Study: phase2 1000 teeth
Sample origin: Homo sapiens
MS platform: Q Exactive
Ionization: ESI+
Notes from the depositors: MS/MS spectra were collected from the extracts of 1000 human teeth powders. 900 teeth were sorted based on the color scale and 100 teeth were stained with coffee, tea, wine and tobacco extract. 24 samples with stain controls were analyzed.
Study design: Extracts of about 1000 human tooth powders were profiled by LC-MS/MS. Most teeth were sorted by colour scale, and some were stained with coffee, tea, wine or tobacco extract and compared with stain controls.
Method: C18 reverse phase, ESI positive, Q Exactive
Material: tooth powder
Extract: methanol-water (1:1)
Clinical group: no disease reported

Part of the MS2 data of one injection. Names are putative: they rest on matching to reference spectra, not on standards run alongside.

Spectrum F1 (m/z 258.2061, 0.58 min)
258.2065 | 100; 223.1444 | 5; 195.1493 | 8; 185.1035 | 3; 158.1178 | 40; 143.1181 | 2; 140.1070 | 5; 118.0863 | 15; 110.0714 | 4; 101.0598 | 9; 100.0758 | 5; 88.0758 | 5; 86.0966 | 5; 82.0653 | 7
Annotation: C14H28NO3+; most likely C14H27NO3 as [M+H]+. No structure assigned.
Possible structures for C14H27NO3 [M+H]+ (probability): CCC(=O)OCCN1C(C)(C)CC(O)CC1(C)C, p=0.09; CC1(C)CC(O)CC(C)(C)N1CCCCC(=O)O (in silico), p=0.08; other, p=0.83
Assigned peaks: m/z 82.0653 C5H8N+; m/z 86.0966 C5H12N+; m/z 88.0758 C4H10NO+; m/z 100.0758 C5H10NO+; m/z 101.0598 C5H9O2+; m/z 118.0863 C5H12NO2+; m/z 140.1070 C8H14NO+; m/z 158.1178 C8H16NO2+; m/z 258.2065 precursor

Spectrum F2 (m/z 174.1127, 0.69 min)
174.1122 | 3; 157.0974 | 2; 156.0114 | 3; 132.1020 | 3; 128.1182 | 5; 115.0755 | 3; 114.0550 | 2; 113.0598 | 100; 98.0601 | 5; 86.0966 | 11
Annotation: Composition C8H16NO3+; not identified further.
Assigned peaks: m/z 86.0966 C5H12N+ (C3H4O3 lost); m/z 98.0601 C5H8NO+ (C3H8O2 lost); m/z 113.0598 C6H9O2+ (C2H7NO lost); m/z 174.1122 precursor

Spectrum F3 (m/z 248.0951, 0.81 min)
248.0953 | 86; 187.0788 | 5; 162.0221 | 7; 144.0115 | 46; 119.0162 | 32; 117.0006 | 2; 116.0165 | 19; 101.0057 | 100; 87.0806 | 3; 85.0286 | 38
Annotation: Tentative composition C10H18NO4S+.
Assigned peaks: m/z 85.0286 C4H5O2+; m/z 101.0057 C4H5OS+; m/z 116.0165 C4H6NOS+; m/z 119.0162 C4H7O2S+; m/z 144.0115 C5H6NO2S+; m/z 162.0221 C5H8NO3S+ (C5H10O lost); m/z 187.0788 C9H15O2S+ (CH3NO2 lost); m/z 248.0953 precursor

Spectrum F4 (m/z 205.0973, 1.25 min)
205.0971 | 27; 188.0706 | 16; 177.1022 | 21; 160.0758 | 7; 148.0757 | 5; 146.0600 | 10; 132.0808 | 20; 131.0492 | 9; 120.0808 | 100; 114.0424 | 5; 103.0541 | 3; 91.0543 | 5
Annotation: Composition C11H13N2O2+; not identified further. Class: Carboxylic acids and derivatives.
Possible structures for C11H12N2O2 [M+H]+ (probability): O=C1CNC(=O)C(Cc2ccccc2)N1, p=0.25; other, p=0.75
Assigned peaks: m/z 91.0543 C7H7+; m/z 120.0808 C8H10N+ (C3H3NO2 lost); m/z 131.0492 C9H7O+ (C2H6N2O lost); m/z 132.0808 C9H10N+ (C2H3NO2 lost); m/z 146.0600 C9H8NO+ (C2H5NO lost); m/z 148.0757 C9H10NO+ (C2H3NO lost); m/z 160.0758 C10H10NO+ (CH3NO lost); m/z 177.1022 C10H13N2O+ (CO lost); m/z 188.0706 C11H10NO2+ (NH3 lost); m/z 205.0971 precursor

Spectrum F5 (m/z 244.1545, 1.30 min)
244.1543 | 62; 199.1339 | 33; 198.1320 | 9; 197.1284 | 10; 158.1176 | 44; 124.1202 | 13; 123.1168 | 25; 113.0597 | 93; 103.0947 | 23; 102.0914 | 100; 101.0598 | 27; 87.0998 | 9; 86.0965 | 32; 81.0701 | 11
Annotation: Composition C12H22NO4+; not identified further. Class: Carboxylic acids and derivatives.
Assigned peaks: m/z 81.0701 C6H9+; m/z 86.0965 C5H12N+; m/z 101.0598 C5H9O2+; m/z 102.0914 C5H12NO+; m/z 113.0597 C6H9O2+; m/z 123.1168 C9H15+; m/z 158.1176 C8H16NO2+ (C4H6O2 lost); m/z 199.1339 C11H19O3+ (CH3NO lost); m/z 244.1543 precursor

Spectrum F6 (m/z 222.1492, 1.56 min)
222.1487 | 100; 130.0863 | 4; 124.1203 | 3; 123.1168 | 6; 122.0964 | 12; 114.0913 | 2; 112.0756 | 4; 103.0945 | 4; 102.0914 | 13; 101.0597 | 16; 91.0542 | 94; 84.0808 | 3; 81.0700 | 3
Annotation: Composition C13H20NO2+; not identified further.
Assigned peaks: m/z 91.0542 C7H7+; m/z 101.0597 C5H9O2+; m/z 102.0914 C5H12NO+; m/z 122.0964 C8H12N+; m/z 123.1168 C9H15+ (C4H5NO2 lost); m/z 222.1487 precursor

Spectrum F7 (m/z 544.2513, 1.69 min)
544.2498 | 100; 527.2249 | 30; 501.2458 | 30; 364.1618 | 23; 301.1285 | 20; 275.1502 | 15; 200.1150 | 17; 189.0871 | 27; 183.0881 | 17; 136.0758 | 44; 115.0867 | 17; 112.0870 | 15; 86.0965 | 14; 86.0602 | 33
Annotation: C25H34N7O7+; most likely C25H33N7O7 as [M+H]+. No structure assigned. Class: Polypeptides.
Possible structures for C25H33N7O7 [M+H]+ (probability): N=C(N)NCCCC(NC(N)=O)C(=O)NC(Cc1ccc(O)cc1)C(=O)NC(Cc1ccc(O)cc1)C(=O)O (in silico), p=0.15; other, p=0.85
Assigned peaks: m/z 86.0602 C4H8NO+; m/z 86.0965 C5H12N+; m/z 112.0870 C5H10N3+; m/z 115.0867 C5H11N2O+; m/z 136.0758 C8H10NO+; m/z 183.0881 C7H11N4O2+; m/z 189.0871 C7H13N2O4+; m/z 200.1150 C7H14N5O2+; m/z 364.1618 C16H22N5O5+; m/z 501.2458 C24H33N6O6+ (HNCO lost); m/z 527.2249 C25H31N6O7+ (NH3 lost); m/z 544.2498 precursor

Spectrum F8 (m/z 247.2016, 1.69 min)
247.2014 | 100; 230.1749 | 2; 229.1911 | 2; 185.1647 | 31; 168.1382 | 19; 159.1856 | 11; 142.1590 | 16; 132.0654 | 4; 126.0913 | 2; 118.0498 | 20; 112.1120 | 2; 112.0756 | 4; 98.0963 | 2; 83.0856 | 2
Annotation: C12H27N2O3+; most likely C12H26N2O3 as [M+H]+. No structure assigned. Class: Carboxylic acids and derivatives.
Possible structures for C12H26N2O3 [M+H]+ (probability): NCCCCCCCCCNC(=O)OCCO (in silico), p=0.13; other, p=0.87
Assigned peaks: m/z 83.0856 C6H11+; m/z 98.0963 C6H12N+; m/z 112.0756 C6H10NO+; m/z 112.1120 C7H14N+; m/z 118.0498 C4H8NO3+; m/z 126.0913 C7H12NO+; m/z 132.0654 C5H10NO3+; m/z 142.1590 C9H20N+; m/z 159.1856 C9H23N2+ (C3H4O3 lost); m/z 168.1382 C10H18NO+ (C2H9NO2 lost); m/z 185.1647 C10H21N2O+ (C2H6O2 lost); m/z 229.1911 C12H25N2O2+ (H2O lost); m/z 230.1749 C12H24NO3+ (NH3 lost); m/z 247.2014 precursor

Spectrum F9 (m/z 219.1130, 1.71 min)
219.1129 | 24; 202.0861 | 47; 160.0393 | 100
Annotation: C12H15N2O2+; most likely C12H14N2O2 as [M+H]+. No structure assigned. Class: Isoindoles and derivatives.
Possible structures for C12H14N2O2 [M+H]+ (probability): 2-(4-aminobutyl)isoindole-1,3-dione, NCCCCN1C(=O)c2ccccc2C1=O, p=0.13; 2-(3-aminobutyl)isoindole-1,3-dione, CC(N)CCN1C(=O)c2ccccc2C1=O, p=0.04; 2-(3-amino-2-methylpropyl)isoindole-1,3-dione, CC(CN)CN1C(=O)c2ccccc2C1=O, p=0.03; 2-[(2R)-2-aminobutyl]isoindole-1,3-dione, CCC(N)CN1C(=O)c2ccccc2C1=O, p=0.03; other, p=0.77
Assigned peaks: m/z 160.0393 C9H6NO2+ (C3H9N lost); m/z 202.0861 C12H12NO2+ (NH3 lost); m/z 219.1129 precursor

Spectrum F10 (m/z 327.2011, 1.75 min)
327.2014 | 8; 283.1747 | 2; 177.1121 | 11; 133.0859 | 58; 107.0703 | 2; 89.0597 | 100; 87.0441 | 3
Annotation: Composition C14H31O8+; not identified further. Class: Organooxygen compounds.
Assigned peaks: m/z 89.0597 C4H9O2+; m/z 133.0859 C6H13O3+; m/z 177.1121 C8H17O4+; m/z 327.2014 precursor

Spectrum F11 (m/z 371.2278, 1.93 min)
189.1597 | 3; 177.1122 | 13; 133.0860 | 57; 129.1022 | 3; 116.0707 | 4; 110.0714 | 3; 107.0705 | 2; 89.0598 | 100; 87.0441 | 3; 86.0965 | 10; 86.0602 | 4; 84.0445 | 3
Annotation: Best structure, with high confidence: Octaethylene glycol, OCCOCCOCCOCCOCCOCCOCCOCCO (C16H34O9, [M+H]+). Class: Organooxygen compounds.
Possible structures for C16H34O9 [M+H]+ (probability): Octaethylene glycol, OCCOCCOCCOCCOCCOCCOCCOCCO, p=0.90; other, p=0.10
Assigned peaks: m/z 89.0598 C4H9O2+; m/z 133.0860 C6H13O3+; m/z 177.1122 C8H17O4+

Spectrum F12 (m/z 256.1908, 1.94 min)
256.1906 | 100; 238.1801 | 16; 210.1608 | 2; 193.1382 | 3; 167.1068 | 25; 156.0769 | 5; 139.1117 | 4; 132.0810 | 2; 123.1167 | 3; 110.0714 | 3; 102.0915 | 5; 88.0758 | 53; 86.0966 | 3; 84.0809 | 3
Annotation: Composition C14H26NO3+; not identified further.
Assigned peaks: m/z 84.0809 C5H10N+; m/z 86.0966 C5H12N+; m/z 88.0758 C4H10NO+; m/z 102.0915 C5H12NO+; m/z 123.1167 C9H15+; m/z 132.0810 C9H10N+; m/z 139.1117 C9H15O+; m/z 167.1068 C10H15O2+ (C4H11NO lost); m/z 238.1801 C14H24NO2+ (H2O lost); m/z 256.1906 precursor

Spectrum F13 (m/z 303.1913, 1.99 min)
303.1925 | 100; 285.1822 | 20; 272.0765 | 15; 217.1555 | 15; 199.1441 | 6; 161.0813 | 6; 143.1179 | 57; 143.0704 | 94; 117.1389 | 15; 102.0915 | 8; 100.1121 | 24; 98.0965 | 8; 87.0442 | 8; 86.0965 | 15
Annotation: C14H27N2O5+; most likely C14H26N2O5 as [M+H]+. No structure assigned.
Assigned peaks: m/z 86.0965 C5H12N+; m/z 87.0442 C4H7O2+; m/z 98.0965 C6H12N+; m/z 100.1121 C6H14N+; m/z 102.0915 C5H12NO+; m/z 117.1389 C6H17N2+; m/z 143.0704 C7H11O3+; m/z 143.1179 C7H15N2O+; m/z 161.0813 C7H13O4+; m/z 199.1441 C10H19N2O2+; m/z 217.1555 C10H21N2O3+ (C4H6O2 lost); m/z 285.1822 C14H25N2O4+ (H2O lost); m/z 303.1925 precursor

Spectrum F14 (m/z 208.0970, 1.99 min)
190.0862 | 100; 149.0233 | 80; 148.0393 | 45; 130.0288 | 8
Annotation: C11H14NO3+; most likely C11H13NO3 as [M+H]+. No structure assigned.
Assigned peaks: m/z 148.0393 C8H6NO2+ (C3H8O lost); m/z 149.0233 C8H5O3+ (C3H9N lost); m/z 190.0862 C11H12NO2+ (H2O lost)

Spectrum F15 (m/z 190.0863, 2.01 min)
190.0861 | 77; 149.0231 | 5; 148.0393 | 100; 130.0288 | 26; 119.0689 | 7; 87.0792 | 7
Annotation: Composition C11H12NO2+; not identified further.
Possible structures (probability): 2-propan-2-ylisoindole-1,3-dione, CC(C)N1C(=O)c2ccccc2C1=O as [M+H]+, p=0.08; 2-(propylcarbamoyl)benzoic acid, CCCNC(=O)c1ccccc1C(=O)O as [M+H-H2O]+, p=0.06; 2-propylisoindole-1,3-dione, CCCN1C(=O)c2ccccc2C1=O as [M+H]+, p=0.05; other, p=0.81
Assigned peaks: m/z 148.0393 C8H6NO2+ (C3H6 lost); m/z 190.0861 precursor

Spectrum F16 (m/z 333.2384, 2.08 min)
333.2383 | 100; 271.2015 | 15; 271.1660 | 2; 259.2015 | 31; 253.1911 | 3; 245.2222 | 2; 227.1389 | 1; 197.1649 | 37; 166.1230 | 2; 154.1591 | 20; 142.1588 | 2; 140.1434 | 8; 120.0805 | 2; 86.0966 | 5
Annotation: C16H33N2O5+; most likely C16H32N2O5 as [M+H]+. No structure assigned. Class: Carboxylic acids and derivatives.
Assigned peaks: m/z 86.0966 C5H12N+; m/z 120.0805 C8H10N+; m/z 140.1434 C9H18N+; m/z 142.1588 C9H20N+; m/z 154.1591 C10H20N+; m/z 166.1230 C10H16NO+; m/z 197.1649 C11H21N2O+; m/z 245.2222 C13H29N2O2+ (C3H4O3 lost); m/z 253.1911 C14H25N2O2+ (C2H8O3 lost); m/z 259.2015 C13H27N2O3+ (C3H6O2 lost); m/z 271.1660 C13H23N2O4+ (C3H10O lost); m/z 271.2015 C14H27N2O3+ (C2H6O2 lost); m/z 333.2383 precursor

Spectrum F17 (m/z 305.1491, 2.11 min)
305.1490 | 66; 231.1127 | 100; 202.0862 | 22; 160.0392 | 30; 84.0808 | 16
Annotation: C16H21N2O4+; most likely C16H20N2O4 as [M+H]+. No structure assigned. Class: Isoindoles and derivatives.
Assigned peaks: m/z 84.0808 C5H10N+; m/z 160.0392 C9H6NO2+; m/z 202.0862 C12H12NO2+; m/z 231.1127 C13H15N2O2+ (C3H6O2 lost); m/z 305.1490 precursor

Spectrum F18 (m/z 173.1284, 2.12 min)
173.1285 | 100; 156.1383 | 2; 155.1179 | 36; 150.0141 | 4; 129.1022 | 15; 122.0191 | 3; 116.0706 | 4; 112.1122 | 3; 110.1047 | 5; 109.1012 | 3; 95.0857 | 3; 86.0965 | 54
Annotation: C8H17N2O2+; most likely C8H16N2O2 as [M+H]+. No structure assigned.
Assigned peaks: m/z 86.0965 C5H12N+ (C3H5NO2 lost); m/z 95.0857 C7H11+ (CH6N2O2 lost); m/z 112.1122 C7H14N+ (CH3NO2 lost); m/z 116.0706 C5H10NO2+ (C3H7N lost); m/z 129.1022 C6H13N2O+ (C2H4O lost); m/z 155.1179 C8H15N2O+ (H2O lost); m/z 173.1285 precursor

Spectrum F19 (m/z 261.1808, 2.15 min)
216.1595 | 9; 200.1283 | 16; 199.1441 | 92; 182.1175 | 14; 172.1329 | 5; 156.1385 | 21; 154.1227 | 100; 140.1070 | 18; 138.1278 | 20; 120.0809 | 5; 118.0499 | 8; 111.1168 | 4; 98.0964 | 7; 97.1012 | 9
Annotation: Composition C12H25N2O4+; not identified further.
Assigned peaks: m/z 97.1012 C7H13+; m/z 98.0964 C6H12N+; m/z 118.0499 C4H8NO3+; m/z 120.0809 C8H10N+; m/z 138.1278 C9H16N+; m/z 140.1070 C8H14NO+; m/z 154.1227 C9H16NO+; m/z 156.1385 C9H18NO+; m/z 172.1329 C9H18NO2+ (C3H7NO2 lost); m/z 182.1175 C10H16NO2+ (C2H9NO2 lost); m/z 199.1441 C10H19N2O2+ (C2H6O2 lost); m/z 200.1283 C10H18NO3+ (C2H7NO lost); m/z 216.1595 C11H22NO3+ (CH3NO lost)

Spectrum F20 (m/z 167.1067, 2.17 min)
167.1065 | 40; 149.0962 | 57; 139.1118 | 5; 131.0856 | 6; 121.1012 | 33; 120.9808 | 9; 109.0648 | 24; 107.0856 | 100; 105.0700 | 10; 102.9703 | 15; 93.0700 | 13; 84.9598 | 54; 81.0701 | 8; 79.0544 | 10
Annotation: Composition C10H15O2+; not identified further. May be an in-source fragment.
Assigned peaks: m/z 79.0544 C6H7+ (C4H8O2 lost); m/z 81.0701 C6H9+ (C4H6O2 lost); m/z 93.0700 C7H9+ (C3H6O2 lost); m/z 105.0700 C8H9+ (C2H6O2 lost); m/z 107.0856 C8H11+ (C2H4O2 lost); m/z 109.0648 C7H9O+ (C3H6O lost); m/z 121.1012 C9H13+ (CH2O2 lost); m/z 131.0856 C10H11+ (2 H2O lost); m/z 139.1118 C9H15O+ (CO lost); m/z 149.0962 C10H13O+ (H2O lost); m/z 167.1065 precursor

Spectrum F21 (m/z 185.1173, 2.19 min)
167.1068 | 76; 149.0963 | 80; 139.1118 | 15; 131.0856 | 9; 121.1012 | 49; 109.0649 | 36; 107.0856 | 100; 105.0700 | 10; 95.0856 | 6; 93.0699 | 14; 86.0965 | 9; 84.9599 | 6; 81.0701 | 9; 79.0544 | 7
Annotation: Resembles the [M+H]+ spectrum of Loliolide (CC1(C)CC(O)CC2(C)OC(=O)C=C12, m/z 197.1172); the precursor differs by -C. Ion C10H17O3+, neutral C10H16O3. Treat the relationship as a lead only.
Assigned peaks: m/z 79.0544 C6H7+; m/z 81.0701 C6H9+; m/z 93.0699 C7H9+ (C3H8O3 lost); m/z 95.0856 C7H11+ (C3H6O3 lost); m/z 105.0700 C8H9+ (C2H8O3 lost); m/z 107.0856 C8H11+ (C2H6O3 lost); m/z 109.0649 C7H9O+ (C3H8O2 lost); m/z 121.1012 C9H13+ (CH2O2 + H2O lost); m/z 131.0856 C10H11+ (3 H2O lost); m/z 139.1118 C9H15O+ (CH2O2 lost); m/z 149.0963 C10H13O+ (2 H2O lost); m/z 167.1068 C10H15O2+ (H2O lost)

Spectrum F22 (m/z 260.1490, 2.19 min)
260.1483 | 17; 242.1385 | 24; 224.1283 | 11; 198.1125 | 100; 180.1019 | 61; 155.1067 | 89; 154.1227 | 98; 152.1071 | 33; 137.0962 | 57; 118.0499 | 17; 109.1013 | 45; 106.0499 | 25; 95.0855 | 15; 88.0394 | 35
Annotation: C12H22NO5+; most likely C12H21NO5 as [M+H]+. No structure assigned.
Assigned peaks: m/z 88.0394 C3H6NO2+; m/z 95.0855 C7H11+; m/z 106.0499 C3H8NO3+; m/z 109.1013 C8H13+; m/z 118.0499 C4H8NO3+; m/z 137.0962 C9H13O+; m/z 152.1071 C9H14NO+; m/z 154.1227 C9H16NO+; m/z 155.1067 C9H15O2+; m/z 180.1019 C10H14NO2+ (C2H8O3 lost); m/z 198.1125 C10H16NO3+ (C2H6O2 lost); m/z 224.1283 C12H18NO3+ (2 H2O lost); m/z 242.1385 C12H20NO4+ (H2O lost); m/z 260.1483 precursor

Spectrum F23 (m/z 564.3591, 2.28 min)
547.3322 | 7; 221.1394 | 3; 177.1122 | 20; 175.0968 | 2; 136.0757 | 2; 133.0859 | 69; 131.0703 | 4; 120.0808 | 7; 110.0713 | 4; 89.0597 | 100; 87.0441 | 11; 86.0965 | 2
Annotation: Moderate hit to dodecaethylene glycol, OCCOCCOCCOCCOCCOCCOCCOCCOCCOCCOCCOCCO; C24H50O13 as [M+NH4]+. The formula is firmer than the structure. Compound class: Organic oxygen compounds / Organooxygen compounds.
Assigned peaks: m/z 87.0441 C4H7O2+; m/z 89.0597 C4H9O2+; m/z 131.0703 C6H11O3+; m/z 133.0859 C6H13O3+; m/z 175.0968 C8H15O4+; m/z 177.1122 C8H17O4+; m/z 221.1394 C10H21O5+; m/z 547.3322 C24H51O13+ (NH3 lost)

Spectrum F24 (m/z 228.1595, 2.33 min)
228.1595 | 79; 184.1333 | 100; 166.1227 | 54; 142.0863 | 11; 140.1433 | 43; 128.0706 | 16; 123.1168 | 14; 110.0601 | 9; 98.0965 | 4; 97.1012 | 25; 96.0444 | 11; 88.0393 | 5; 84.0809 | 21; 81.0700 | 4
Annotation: Composition C12H22NO3+; not identified further.
Assigned peaks: m/z 81.0700 C6H9+; m/z 84.0809 C5H10N+; m/z 88.0393 C3H6NO2+; m/z 96.0444 C5H6NO+; m/z 97.1012 C7H13+; m/z 110.0601 C6H8NO+; m/z 123.1168 C9H15+; m/z 128.0706 C6H10NO2+; m/z 140.1433 C9H18N+ (C3H4O3 lost); m/z 142.0863 C7H12NO2+ (C5H10O lost); m/z 166.1227 C10H16NO+ (C2H6O2 lost); m/z 184.1333 C10H18NO2+ (C2H4O lost); m/z 228.1595 precursor

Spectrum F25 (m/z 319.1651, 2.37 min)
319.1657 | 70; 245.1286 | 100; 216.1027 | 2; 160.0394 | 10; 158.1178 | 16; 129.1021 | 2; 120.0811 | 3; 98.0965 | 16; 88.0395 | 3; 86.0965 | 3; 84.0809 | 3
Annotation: C17H23N2O4+; most likely C17H22N2O4 as [M+H]+. No structure assigned.
Assigned peaks: m/z 98.0965 C6H12N+; m/z 158.1178 C8H16NO2+; m/z 160.0394 C9H6NO2+; m/z 245.1286 C14H17N2O2+ (C3H6O2 lost); m/z 319.1657 precursor

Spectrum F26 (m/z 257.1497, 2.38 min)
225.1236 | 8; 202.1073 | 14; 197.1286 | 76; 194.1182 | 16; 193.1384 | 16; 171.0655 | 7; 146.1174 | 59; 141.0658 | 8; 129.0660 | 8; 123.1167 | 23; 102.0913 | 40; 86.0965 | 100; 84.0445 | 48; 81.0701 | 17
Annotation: C12H21N2O4+; most likely C12H20N2O4 as [M+H]+. No structure assigned. Class: Carboxylic acids and derivatives.
Possible structures for C12H20N2O4 [M+H]+ (probability): Pyroglutamylleucine methyl ester, COC(=O)C(CC(C)C)NC(=O)C1CCC(=O)N1, p=0.18; other, p=0.82
Assigned peaks: m/z 81.0701 C6H9+; m/z 84.0445 C4H6NO+; m/z 86.0965 C5H12N+; m/z 102.0913 C5H12NO+; m/z 123.1167 C9H15+; m/z 129.0660 C5H9N2O2+; m/z 141.0658 C6H9N2O2+; m/z 146.1174 C7H16NO2+; m/z 171.0655 C8H11O4+ (C4H10N2 lost); m/z 194.1182 C11H16NO2+ (CH5NO2 lost); m/z 197.1286 C10H17N2O2+ (C2H4O2 lost); m/z 202.1073 C9H16NO4+ (C3H5N lost); m/z 225.1236 C11H17N2O3+ (CH4O lost)

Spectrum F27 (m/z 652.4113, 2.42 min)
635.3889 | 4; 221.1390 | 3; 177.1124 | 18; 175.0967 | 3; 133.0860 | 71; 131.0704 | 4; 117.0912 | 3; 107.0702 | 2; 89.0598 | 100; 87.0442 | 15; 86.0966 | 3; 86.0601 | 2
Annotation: Level 3: C28H58O15 | [M+NH4]+ | HO-PEG14-OH or isomer | OCCOCCOCCOCCOCCOCCOCCOCCOCCOCCOCCOCCOCCOCCO.
Assigned peaks: m/z 87.0442 C4H7O2+; m/z 89.0598 C4H9O2+; m/z 117.0912 C6H13O2+; m/z 131.0704 C6H11O3+; m/z 133.0860 C6H13O3+; m/z 175.0967 C8H15O4+; m/z 177.1124 C8H17O4+; m/z 221.1390 C10H21O5+

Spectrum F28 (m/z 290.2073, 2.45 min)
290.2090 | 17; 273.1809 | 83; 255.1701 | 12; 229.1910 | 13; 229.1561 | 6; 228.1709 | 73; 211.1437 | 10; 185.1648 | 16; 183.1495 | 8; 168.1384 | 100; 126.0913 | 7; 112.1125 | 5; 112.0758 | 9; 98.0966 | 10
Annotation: Composition C13H28N3O4+; not identified further. Class: Carboxylic acids and derivatives.
Assigned peaks: m/z 98.0966 C6H12N+; m/z 112.0758 C6H10NO+; m/z 112.1125 C7H14N+; m/z 126.0913 C7H12NO+; m/z 168.1384 C10H18NO+; m/z 183.1495 C10H19N2O+; m/z 185.1648 C10H21N2O+; m/z 211.1437 C11H19N2O2+ (C2H9NO2 lost); m/z 228.1709 C11H22N3O2+ (C2H6O2 lost); m/z 229.1910 C12H25N2O2+ (CH3NO2 lost); m/z 255.1701 C13H23N2O3+ (H2O + NH3 lost); m/z 273.1809 C13H25N2O4+ (NH3 lost); m/z 290.2090 precursor

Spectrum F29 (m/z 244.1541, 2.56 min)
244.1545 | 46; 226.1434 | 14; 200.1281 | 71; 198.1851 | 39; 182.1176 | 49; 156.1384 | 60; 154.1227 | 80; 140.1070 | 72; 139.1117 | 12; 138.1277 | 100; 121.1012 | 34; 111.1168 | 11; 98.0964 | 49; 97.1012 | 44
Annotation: Composition C12H22NO4+; not identified further.
Assigned peaks: m/z 97.1012 C7H13+; m/z 98.0964 C6H12N+; m/z 111.1168 C8H15+; m/z 121.1012 C9H13+; m/z 138.1277 C9H16N+; m/z 139.1117 C9H15O+; m/z 140.1070 C8H14NO+; m/z 154.1227 C9H16NO+ (C3H6O3 lost); m/z 156.1384 C9H18NO+ (C3H4O3 lost); m/z 182.1176 C10H16NO2+ (C2H6O2 lost); m/z 200.1281 C10H18NO3+ (C2H4O lost); m/z 226.1434 C12H20NO3+ (H2O lost); m/z 244.1545 precursor

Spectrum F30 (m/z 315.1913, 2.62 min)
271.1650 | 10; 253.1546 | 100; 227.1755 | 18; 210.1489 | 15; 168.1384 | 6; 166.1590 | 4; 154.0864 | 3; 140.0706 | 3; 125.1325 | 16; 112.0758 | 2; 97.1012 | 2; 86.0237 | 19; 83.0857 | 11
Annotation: C15H27N2O5+; most likely C15H26N2O5 as [M+H]+. No structure assigned.
Assigned peaks: m/z 83.0857 C6H11+; m/z 86.0237 C3H4NO2+; m/z 125.1325 C9H17+; m/z 168.1384 C10H18NO+; m/z 210.1489 C12H20NO2+; m/z 227.1755 C12H23N2O2+ (C3H4O3 lost); m/z 253.1546 C13H21N2O3+ (C2H6O2 lost); m/z 271.1650 C13H23N2O4+ (C2H4O lost)

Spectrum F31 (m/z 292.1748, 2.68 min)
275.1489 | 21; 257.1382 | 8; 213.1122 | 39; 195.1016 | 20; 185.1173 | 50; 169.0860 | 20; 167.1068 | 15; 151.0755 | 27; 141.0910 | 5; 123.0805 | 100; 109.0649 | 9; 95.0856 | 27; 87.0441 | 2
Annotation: C13H26NO6+; most likely C13H22O6 as [M+NH4]+. No structure assigned.
Assigned peaks: m/z 95.0856 C7H11+; m/z 109.0649 C7H9O+; m/z 123.0805 C8H11O+; m/z 141.0910 C8H13O2+; m/z 151.0755 C9H11O2+; m/z 167.1068 C10H15O2+; m/z 185.1173 C10H17O3+; m/z 195.1016 C11H15O3+ (C2H11NO3 lost); m/z 213.1122 C11H17O4+ (C2H9NO2 lost); m/z 257.1382 C13H21O5+ (H2O + NH3 lost); m/z 275.1489 C13H23O6+ (NH3 lost)

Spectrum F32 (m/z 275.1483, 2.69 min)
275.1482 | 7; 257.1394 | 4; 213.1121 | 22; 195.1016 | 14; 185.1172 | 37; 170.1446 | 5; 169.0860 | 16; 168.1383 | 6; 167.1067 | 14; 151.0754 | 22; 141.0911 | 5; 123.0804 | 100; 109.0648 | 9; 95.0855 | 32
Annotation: Composition C13H23O6+; not identified further.
Assigned peaks: m/z 95.0855 C7H11+; m/z 109.0648 C7H9O+; m/z 123.0804 C8H11O+; m/z 141.0911 C8H13O2+; m/z 151.0754 C9H11O2+; m/z 167.1067 C10H15O2+; m/z 169.0860 C9H13O3+; m/z 185.1172 C10H17O3+ (C3H6O3 lost); m/z 195.1016 C11H15O3+ (C2H8O3 lost); m/z 213.1121 C11H17O4+ (C2H6O2 lost); m/z 257.1394 C13H21O5+ (H2O lost); m/z 275.1482 precursor

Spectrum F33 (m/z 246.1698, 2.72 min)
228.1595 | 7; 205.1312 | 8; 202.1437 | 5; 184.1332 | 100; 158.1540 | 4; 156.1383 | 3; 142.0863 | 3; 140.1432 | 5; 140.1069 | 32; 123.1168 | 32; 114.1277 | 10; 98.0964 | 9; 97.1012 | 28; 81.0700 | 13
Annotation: Composition C12H24NO4+; not identified further. Class: Carboxylic acids and derivatives.
Assigned peaks: m/z 81.0700 C6H9+; m/z 97.1012 C7H13+; m/z 98.0964 C6H12N+; m/z 114.1277 C7H16N+; m/z 123.1168 C9H15+; m/z 140.1069 C8H14NO+; m/z 140.1432 C9H18N+; m/z 158.1540 C9H20NO+ (C3H4O3 lost); m/z 184.1332 C10H18NO2+ (C2H6O2 lost); m/z 202.1437 C10H20NO3+ (C2H4O lost); m/z 228.1595 C12H22NO3+ (H2O lost)
